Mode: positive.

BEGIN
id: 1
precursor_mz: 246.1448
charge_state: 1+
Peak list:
• [246.1479,10%] [C10H20N3O4+ (precursor)]
• [230.1217,6%]
• [230.0484,11%]
• [229.1183,37%] [C10H17N2O4+]
• [224.9273,17%]
• [212.0919,83%]
• [201.1239,11%] [C9H17N2O3+]
• [200.1398,24%] [C9H18N3O2+]
• [187.1081,48%] [C8H15N2O3+]
• [184.0432,12%]
• [183.1130,22%] [C9H15N2O2+]
• [169.0974,8%] [C8H13N2O2+]
• [167.0897,8%]
• [166.0864,100%] [C9H12NO2+]
• [160.0759,6%]
• [155.1180,13%] [C8H15N2O+]
• [142.1060,6%]
• [141.1025,73%] [C7H13N2O+]
• [132.1022,32%] [C6H14NO2+]
• [124.0871,31%]
• [124.0397,7%] [C6H6NO2+]
• [116.0708,38%] [C5H10NO2+]
• [113.1075,11%] [C6H13N2+]
• [110.0238,24%] [C5H4NO2+]
• [104.0529,20%]
• [98.0236,18%] [C4H4NO2+]
• [88.0394,15%] [C3H6NO2+]
• [87.0553,63%] [C3H7N2O+]
• [86.0965,68%] [C5H12N+]
• [85.0398,7%] [C3H5N2O+]
• [84.0809,12%] [C5H10N+]
• [72.0811,16%] [C4H10N+]
• [70.0654,11%] [C4H8N+]
• [70.0291,8%] [C3H4NO+]
• [69.0701,26%] [C5H9+]
• [56.0500,12%] [C3H6N+]
END
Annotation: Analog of aspartylleucine (CC(C)CC(NC(=O)C(N)CC(=O)O)C(=O)O); mass difference -0.9840, +HN -O. (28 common, 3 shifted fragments) Likely C10H19N3O4, observed as [M+H]+. The formula is firmer than the structure. Observed at 0.6 min.

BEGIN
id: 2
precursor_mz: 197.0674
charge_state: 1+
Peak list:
• [197.0673,100%] [C7H9N4O3+ (precursor)]
• [181.0861,2%]
• [179.1180,5%]
• [179.1069,2%]
• [179.0687,1%]
• [174.9852,3%]
• [163.0754,1%]
• [163.0602,2%]
• [161.0959,2%]
• [158.0562,5%] [C5H8N3O3+]
• [158.0028,3%]
• [153.0908,2%]
• [145.0499,5%]
• [141.0489,2%]
• [140.0457,43%] [C5H6N3O2+]
• [139.0756,5%]
• [137.0599,4%]
• [135.0807,2%]
• [127.0391,4%]
• [125.0027,3%]
• [123.0442,3%]
• [121.0647,1%]
• [111.0804,2%]
• [109.0648,3%]
• [106.9920,3%]
• [99.0440,3%] [C5H7O2+]
• [97.0285,1%]
• [95.0491,4%]
• [93.0699,2%]
• [85.0285,11%] [C4H5O2+]
• [73.0286,2%] [C3H5O2+]
• [70.0654,1%]
• [69.0450,1%]
• [69.0337,3%] [C4H5O+]
END
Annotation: Likely formula C7H8N4O3 ([M+H]+, ion C7H9N4O3+). Observed at 0.9 min.
Candidates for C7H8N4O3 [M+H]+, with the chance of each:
- 21% 1,7-dimethyluric acid, Cn1c(=O)[nH]c2[nH]c(=O)n(C)c2c1=O
- 4% 1,9-dimethyluric acid, Cn1c(=O)[nH]c2c([nH]c(=O)n2C)c1=O
- 4% 1,3-dimethyluric acid, Cn1c(=O)c2[nH]c(=O)[nH]c2n(C)c1=O
- 71% something else

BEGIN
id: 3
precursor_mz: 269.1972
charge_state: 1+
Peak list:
• [269.1973,21%] [C13H25N4O2+ (precursor)]
• [251.1755,4%]
• [251.1271,4%]
• [233.1172,4%]
• [173.0968,3%]
• [169.0861,4%]
• [153.0910,4%]
• [151.0754,3%]
• [144.0810,6%] [C10H10N+]
• [141.0914,4%]
• [137.0602,8%] [C8H9O2+]
• [123.0805,5%] [C8H11O+]
• [113.0905,3%]
• [112.0870,58%] [C5H10N3+]
• [109.0649,9%] [C7H9O+]
• [107.0855,3%]
• [71.0687,4%]
• [70.0654,100%] [C4H8N+]
END
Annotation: Ion formula probably C13H25N4O2+. Observed at 2.5 min.

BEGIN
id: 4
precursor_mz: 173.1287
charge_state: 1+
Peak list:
• [173.1286,10%] [C8H17N2O2+ (precursor)]
• [157.0858,4%]
• [146.9613,4%]
• [139.0756,13%]
• [132.1213,3%]
• [131.1181,55%] [C6H15N2O+]
• [129.0548,4%]
• [128.9510,10%]
• [128.0708,4%] [C6H10NO2+]
• [127.0754,6%]
• [115.0947,7%]
• [115.0754,10%] [C6H11O2+]
• [114.0915,100%] [C6H12NO+]
• [113.1073,5%] [C6H13N2+]
• [111.0805,12%]
• [105.9348,3%]
• [101.0597,3%] [C5H9O2+]
• [100.1120,6%]
• [98.9841,3%]
• [97.0648,12%]
• [95.0491,4%]
• [93.0698,3%]
• [86.0965,4%] [C5H12N+]
• [83.0857,3%]
• [83.0492,3%] [C5H7O+]
• [81.0700,4%]
• [72.0810,19%] [C4H10N+]
• [72.0447,4%] [C3H6NO+]
• [69.0701,4%]
END
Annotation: Tentative: N-(4-acetamidobutyl)acetamide (C8H16N2O2, [M+H]+), C(CCNC(C)=O)CNC(C)=O, or a close isomer. Belongs to Carboxylic acids and derivatives. Observed at 0.5 min.

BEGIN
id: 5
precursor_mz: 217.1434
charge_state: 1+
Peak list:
• [217.1434,89%] [C11H21O4+ (precursor)]
• [198.1497,9%]
• [183.1019,72%] [C10H15O3+]
• [181.1226,13%] [C11H17O2+]
• [181.0863,12%]
• [173.1174,16%] [C9H17O3+]
• [165.0911,13%] [C10H13O2+]
• [163.1116,9%] [C11H15O+]
• [155.1068,16%] [C9H15O2+]
• [153.0911,64%] [C9H13O2+]
• [143.1069,11%] [C8H15O2+]
• [142.0583,10%]
• [141.0549,53%]
• [137.0964,12%] [C9H13O+]
• [135.1171,9%] [C10H15+]
• [135.0808,9%] [C9H11O+]
• [125.0963,78%] [C8H13O+]
• [123.0806,13%] [C8H11O+]
• [109.1015,11%] [C8H13+]
• [107.0856,56%] [C8H11+]
• [101.0598,18%] [C5H9O2+]
• [99.0440,20%] [C5H7O2+]
• [97.1012,100%] [C7H13+]
• [97.0649,17%] [C6H9O+]
• [95.0855,16%] [C7H11+]
• [95.0492,22%] [C6H7O+]
• [86.0965,9%]
• [83.0857,36%] [C6H11+]
• [83.0492,14%] [C5H7O+]
• [81.0700,21%] [C6H9+]
• [79.0544,43%] [C6H7+]
• [69.0702,19%] [C5H9+]
• [67.0545,23%] [C5H7+]
• [57.0339,25%] [C3H5O+]
• [55.0547,68%] [C4H7+]
• [55.0183,9%] [C3H3O+]
END
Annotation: Ion formula C11H21O4+; adduct and structure open. May be an in-source fragment. Observed at 2.5 min.

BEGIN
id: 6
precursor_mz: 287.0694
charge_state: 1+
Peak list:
• [287.0694,60%] [C11H15N2O5S+ (precursor)]
• [282.8827,7%]
• [269.0590,8%] [C11H13N2O4S+]
• [264.8724,8%]
• [259.0745,32%] [C10H15N2O4S+]
• [241.0641,18%] [C10H13N2O3S+]
• [236.8773,7%]
• [229.0641,7%] [C9H13N2O3S+]
• [226.8934,17%]
• [208.8834,17%]
• [207.0652,14%] [C11H11O4+]
• [199.0277,6%]
• [186.0381,6%]
• [185.0463,10%]
• [184.0429,100%] [C8H10NO2S+]
• [170.0806,5%] [C8H12NO3+]
• [166.0318,7%] [C8H8NOS+]
• [161.0599,7%] [C10H9O2+]
• [156.0479,10%] [C7H10NOS+]
• [140.0707,4%] [C7H10NO2+]
• [138.0550,5%] [C7H8NO2+]
• [138.0374,21%] [C7H8NS+]
• [126.0551,14%] [C6H8NO2+]
• [123.0440,7%] [C7H7O2+]
• [121.8832,4%]
• [116.0708,6%] [C5H10NO2+]
• [100.0754,6%] [C5H10NO+]
• [98.0599,9%] [C5H8NO+]
• [90.9767,8%]
• [86.0964,12%] [C5H12N+]
• [84.0808,6%] [C5H10N+]
• [72.0811,7%] [C4H10N+]
• [70.9455,3%]
• [70.0654,12%] [C4H8N+]
• [64.9012,3%]
END
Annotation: Ion formula C11H15N2O5S+; adduct and structure open. Observed at 0.7 min.

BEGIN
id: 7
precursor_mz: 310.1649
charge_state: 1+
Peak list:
• [310.1641,6%] [C16H24NO5+ (precursor)]
• [252.0947,14%]
• [251.0914,100%] [C13H15O5+ (piece *CCOC(=O)C=Cc1cc(OC)c(O)c(OC)c1)]
• [207.0653,4%] [C11H11O4+ (piece *C(=O)C=Cc1cc(OC)c(O)c(OC)c1)]
• [175.0393,4%]
END
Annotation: [M]+, C16H24NO5, COc1cc(C=CC(=O)OCC[N+](C)(C)C)cc(OC)c1O, Sinapine [level 2]. (Cinnamic acids and derivatives). Observed at 2.3 min.

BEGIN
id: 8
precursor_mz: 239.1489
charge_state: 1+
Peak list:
• [239.1489,6%] [C10H23O6+ (precursor)]
• [177.1123,3%]
• [163.0753,4%]
• [151.0965,3%]
• [133.0862,36%] [C6H13O3+]
• [123.0442,10%] [C7H7O2+]
• [90.0630,5%]
• [89.0597,100%] [C4H9O2+]
• [76.0395,3%]
END
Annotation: Ion formula C10H23O6+; adduct and structure open. Likely class: Organooxygen compounds. May be an in-source fragment. Observed at 0.9 min.

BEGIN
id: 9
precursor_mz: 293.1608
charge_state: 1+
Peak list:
• [278.1503,5%]
• [277.1661,29%]
• [276.1540,19%]
• [275.1501,100%] [C14H19N4O2+]
• [261.1232,5%]
• [258.1433,6%]
• [257.1394,32%] [C14H17N4O+]
• [218.1177,18%] [C13H16NO2+]
• [215.1178,10%] [C13H15N2O+]
• [206.1175,5%] [C12H16NO2+]
• [130.0978,3%]
• [130.0864,5%] [C6H12NO2+]
• [129.1136,3%]
• [127.0979,12%] [C5H11N4+]
• [113.0711,15%] [C5H9N2O+]
• [112.0871,12%] [C5H10N3+]
• [110.0714,13%] [C5H8N3+]
• [107.0490,11%] [C7H7O+]
• [86.0600,4%]
• [84.0809,6%] [C5H10N+]
• [70.0654,32%] [C4H8N+]
• [60.0560,4%]
END
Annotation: Ion formula probably C14H21N4O3+. Observed at 0.7 min.
Candidates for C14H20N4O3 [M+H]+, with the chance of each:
- 9% N=C(N)NCCCCNC(=O)C(=O)Cc1ccc(O)cc1 (in silico)
- 4% NC(N)=NCCCC(N)C(=O)OC(=O)Cc1ccccc1
- 87% something else

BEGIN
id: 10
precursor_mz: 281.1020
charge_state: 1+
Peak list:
• [281.1005,20%] [C14H17O6+ (precursor)]
• [265.1426,7%]
• [265.1064,15%]
• [264.0952,11%]
• [263.0915,81%] [C14H15O5+]
• [259.0264,8%]
• [251.0912,8%] [C13H15O5+]
• [250.0836,8%]
• [247.1329,7%]
• [241.0157,11%]
• [235.0961,16%] [C13H15O4+]
• [234.0889,12%] [C13H14O4+•]
• [223.0963,12%] [C12H15O4+]
• [221.0811,36%] [C12H13O4+]
• [220.0728,12%] [C12H12O4+•]
• [219.1013,7%] [C13H15O3+]
• [219.0654,13%] [C12H11O4+]
• [209.0806,11%] [C11H13O4+]
• [208.0734,7%]
• [207.1012,7%] [C12H15O3+]
• [205.0495,9%] [C11H9O4+]
• [204.0784,26%] [C12H12O3+•]
• [197.0810,11%] [C10H13O4+]
• [195.1023,6%] [C11H15O3+]
• [192.0782,14%] [C11H12O3+•]
• [191.0705,15%] [C11H11O3+]
• [181.0859,8%] [C10H13O3+]
• [109.0650,8%] [C7H9O+]
• [100.0760,9%]
• [99.0441,18%] [C5H7O2+]
• [97.0284,7%] [C5H5O2+]
• [96.0443,12%]
• [95.0491,7%] [C6H7O+]
• [86.0965,12%]
• [81.0336,100%] [C5H5O+]
• [55.0184,12%] [C3H3O+]
END
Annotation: The ion is best explained as C14H17O6+. Observed at 2.2 min.

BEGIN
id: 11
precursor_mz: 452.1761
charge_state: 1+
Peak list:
• [267.0867,5%]
• [237.0755,7%] [C12H13O5+]
• [219.0656,5%] [C12H11O4+]
• [207.0657,7%] [C11H11O4+]
• [177.0548,10%] [C10H9O3+]
• [165.0547,8%] [C9H9O3+]
• [153.0548,8%] [C8H9O3+]
• [150.0766,5%] [C5H12NO4+]
• [145.0498,18%] [C6H9O4+]
• [142.0581,7%]
• [141.0549,100%] [C7H9O3+]
• [133.0498,21%] [C5H9O4+]
• [132.0659,5%]
• [127.0391,19%] [C6H7O3+]
• [116.0426,3%]
• [115.0391,28%] [C5H7O3+]
• [110.0319,3%]
• [109.0285,56%] [C6H5O2+]
• [103.0392,5%] [C4H7O3+]
• [97.0284,37%] [C5H5O2+]
• [91.0391,3%]
• [87.0442,5%] [C4H7O2+]
• [85.0285,56%] [C4H5O2+]
• [81.0337,3%]
• [73.0286,26%] [C3H5O2+]
• [69.0338,16%] [C4H5O+]
• [61.0289,5%] [C2H5O2+]
• [57.0339,14%] [C3H5O+]
• [55.0184,7%] [C3H3O+]
END
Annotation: Likely formula C18H26O12 ([M+NH4]+, ion C18H30NO12+). Likely class: Organooxygen compounds. Observed at 0.5 min.
Candidates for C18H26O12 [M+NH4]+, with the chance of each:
- 30% COc1cc(OC2OC(COC3OCC(O)C(O)C3O)C(O)C(O)C2O)ccc1O
- 11% Capparoside a, COc1cc(O)ccc1OC1OC(COC2OCC(O)C(O)C2O)C(O)C(O)C1O
- 59% something else

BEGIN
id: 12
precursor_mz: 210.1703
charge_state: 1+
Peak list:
• [193.1442,4%] [C9H21O4+]
• [193.1229,6%]
• [175.1121,7%]
• [169.1224,21%]
• [153.0910,9%]
• [151.1119,12%]
• [149.0598,23%]
• [135.0807,44%]
• [133.1015,14%]
• [123.0806,5%]
• [117.0912,11%] [C6H13O2+]
• [111.0804,5%] [C7H11O+]
• [109.0649,24%] [C7H9O+]
• [107.0856,5%] [C8H11+]
• [105.0701,3%]
• [105.0335,12%]
• [100.0476,4%]
• [99.0441,100%] [C5H7O2+]
• [95.0855,5%] [C7H11+]
• [95.0492,24%] [C6H7O+]
• [93.0699,9%] [C7H9+]
• [71.0494,11%] [C4H7O+]
• [60.0530,3%]
• [59.0496,77%] [C3H7O+]
• [57.0340,4%]
END
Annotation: Likely formula C9H20O4 ([M+NH4]+, ion C9H24NO4+). Likely class: Organooxygen compounds. Observed at 2.2 min.

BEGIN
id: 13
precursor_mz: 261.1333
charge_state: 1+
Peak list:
• [244.1261,3%]
• [243.1226,34%] [C12H19O5+]
• [227.1277,7%]
• [225.1123,5%] [C12H17O4+]
• [209.1174,5%]
• [187.0968,22%] [C9H15O4+]
• [185.0813,3%]
• [179.1067,4%] [C11H15O2+]
• [169.0860,14%] [C9H13O3+]
• [167.1067,4%] [C10H15O2+]
• [167.0703,3%]
• [155.1066,3%]
• [152.0789,6%]
• [151.0754,42%] [C9H11O2+]
• [141.0913,19%] [C8H13O2+]
• [139.0756,4%]
• [133.0651,3%]
• [125.0600,5%] [C7H9O2+]
• [124.0840,8%]
• [123.0806,100%] [C8H11O+]
• [121.0649,3%]
• [119.0858,5%] [C9H11+]
• [111.0806,3%]
• [109.0649,14%] [C7H9O+]
• [105.0699,14%] [C8H9+]
• [99.0441,3%]
• [95.0855,32%] [C7H11+]
• [93.0699,3%]
• [81.0700,20%] [C6H9+]
• [79.0544,8%] [C6H7+]
• [74.0967,4%]
END
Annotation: Likely formula C12H20O6 ([M+H]+, ion C12H21O6+). Observed at 2.4 min.

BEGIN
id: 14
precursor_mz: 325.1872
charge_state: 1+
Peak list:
• [325.1869,100%] [C15H25N4O4+ (precursor)]
• [308.9731,3%]
• [308.1799,4%]
• [307.1762,26%] [C15H23N4O3+]
• [291.1337,7%]
• [275.3425,3%]
• [249.1313,5%]
• [248.1280,14%] [C14H18NO3+]
• [241.7351,4%]
• [236.1277,3%] [C13H18NO3+]
• [179.0703,4%] [C10H11O3+]
• [137.0600,27%] [C8H9O2+]
• [129.1136,7%] [C5H13N4+]
• [115.1079,3%]
• [113.0710,27%] [C5H9N2O+]
• [112.0870,8%] [C5H10N3+]
• [83.8723,3%]
• [71.1055,3%]
• [71.0688,3%]
• [70.0654,57%] [C4H8N+]
• [60.9471,2%]
• [60.0558,2%]
• [56.9405,3%]
END
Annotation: Ion formula C15H25N4O4+; adduct and structure open. Likely class: Phenols. Observed at 1.1 min.
Candidates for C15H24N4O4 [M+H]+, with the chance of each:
- 13% COc1cc(CCC(=O)NCCC(O)CNC(=N)N)ccc1O (in silico)
- 87% something else

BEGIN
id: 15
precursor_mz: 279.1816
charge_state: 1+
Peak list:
• [279.1815,100%] [C14H23N4O2+ (precursor)]
• [263.1584,4%]
• [262.1551,23%] [C14H20N3O2+]
• [245.1015,4%]
• [234.9901,2%]
• [221.1371,7%]
• [220.1333,37%] [C13H18NO2+]
• [219.1491,22%] [C13H19N2O+]
• [197.9270,2%]
• [178.0866,2%] [C10H12NO2+]
• [149.0597,4%] [C9H9O2+]
• [149.0235,7%]
• [115.1062,2%]
• [115.0867,7%] [C5H11N2O+]
• [114.1027,14%] [C5H12N3+]
• [107.0492,9%] [C7H7O+]
• [86.0964,2%] [C5H12N+]
• [76.0352,1%]
• [72.0810,8%] [C4H10N+]
• [69.0494,1%]
• [62.0307,1%]
END
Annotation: Likely formula C14H22N4O2 ([M+H]+, ion C14H23N4O2+). Observed at 1.1 min.
Candidates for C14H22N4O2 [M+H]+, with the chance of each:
- 22% N=C(N)NCCCCNC(=O)CCc1ccc(O)cc1 (in silico)
- 78% something else

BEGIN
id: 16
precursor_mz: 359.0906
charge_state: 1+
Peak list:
• [359.0915,6%] [C14H19N2O7S+ (precursor)]
• [216.0328,14%] [C8H10NO4S+]
• [136.0760,10%] [C8H10NO+]
• [117.0741,5%]
• [116.0708,100%] [C5H10NO2+]
• [86.0966,8%] [C5H12N+]
• [85.0285,3%]
• [84.0809,4%]
• [72.0811,4%]
• [70.0654,18%] [C4H8N+]
END
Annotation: Likely formula C14H18N2O7S ([M+H]+, ion C14H19N2O7S+). Likely class: Carboxylic acids and derivatives. Observed at 0.8 min.
Candidates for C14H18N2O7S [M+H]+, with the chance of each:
- 21% NC(Cc1ccc(OS(=O)(=O)O)cc1)C(=O)N1CCCC1C(=O)O (in silico)
- 79% something else

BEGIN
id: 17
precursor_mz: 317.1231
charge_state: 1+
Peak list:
• [281.1020,15%] [C14H17O6+]
• [265.1432,9%]
• [264.0949,6%]
• [263.0914,36%] [C14H15O5+]
• [251.0913,14%] [C13H15O5+]
• [235.0963,11%] [C13H15O4+]
• [227.0914,18%] [C11H15O5+]
• [223.0964,8%] [C12H15O4+]
• [221.0809,13%] [C12H13O4+]
• [220.0733,7%]
• [219.1015,7%] [C13H15O3+]
• [210.0842,10%]
• [209.0811,75%] [C11H13O4+]
• [203.0707,5%] [C12H11O3+]
• [198.0847,7%]
• [197.0813,57%] [C10H13O4+]
• [195.0609,7%]
• [194.0578,100%] [C10H10O4+•]
• [192.0785,8%]
• [185.0811,32%] [C9H13O4+]
• [182.0577,22%] [C9H10O4+•]
• [181.0862,10%] [C10H13O3+]
• [178.0627,20%] [C10H10O3+•]
• [170.0576,12%] [C8H10O4+•]
• [167.0703,32%] [C9H11O3+]
• [166.0626,5%]
• [153.0548,10%] [C8H9O3+]
• [115.0391,7%] [C5H7O3+]
• [99.0441,7%] [C5H7O2+]
• [97.0285,9%] [C5H5O2+]
• [91.0390,8%] [C3H7O3+]
• [87.0442,11%] [C4H7O2+]
• [86.0966,9%]
• [81.0336,17%] [C5H5O+]
• [69.0337,8%] [C4H5O+]
• [61.0288,5%] [C2H5O2+]
END
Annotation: Likely formula C14H20O8 ([M+H]+, ion C14H21O8+). Observed at 2.2 min.

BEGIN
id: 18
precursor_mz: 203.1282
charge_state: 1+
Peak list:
• [203.1281,23%] [C10H19O4+ (precursor)]
• [187.0968,26%] [C9H15O4+]
• [184.1334,5%]
• [169.0860,36%] [C9H13O3+]
• [151.0755,88%] [C9H11O2+]
• [141.0913,21%] [C8H13O2+]
• [133.0651,7%] [C9H9O+]
• [129.0914,5%] [C7H13O2+]
• [123.0806,100%] [C8H11O+]
• [111.0806,14%] [C7H11O+]
• [109.0649,12%] [C7H9O+]
• [105.0699,9%] [C8H9+]
• [97.0649,3%]
• [95.0855,23%] [C7H11+]
• [93.0699,10%] [C7H9+]
• [83.0856,46%] [C6H11+]
• [81.0700,20%] [C6H9+]
• [79.0544,10%] [C6H7+]
• [69.0702,9%] [C5H9+]
• [67.0546,6%] [C5H7+]
• [57.0340,7%] [C3H5O+]
• [55.0547,18%] [C4H7+]
• [55.0184,4%] [C3H3O+]
END
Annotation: Ion formula C10H19O4+; adduct and structure open. Observed at 2.2 min.
